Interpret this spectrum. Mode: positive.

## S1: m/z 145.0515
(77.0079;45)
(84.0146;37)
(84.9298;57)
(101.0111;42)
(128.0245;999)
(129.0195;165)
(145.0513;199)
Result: Formula only (level 4): ion C7H5N4+; adduct uncertain. Elutes at 3 s.

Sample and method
Sample origin: Tricholoma inamoenum
Instrument: impact HD
Material: mushroom fruiting body tissue
Setting: wild collected, mushroom festival, rural
Extract: methanol
Project: Mount Pisgah Mushrooms 2019 Samples
Accession: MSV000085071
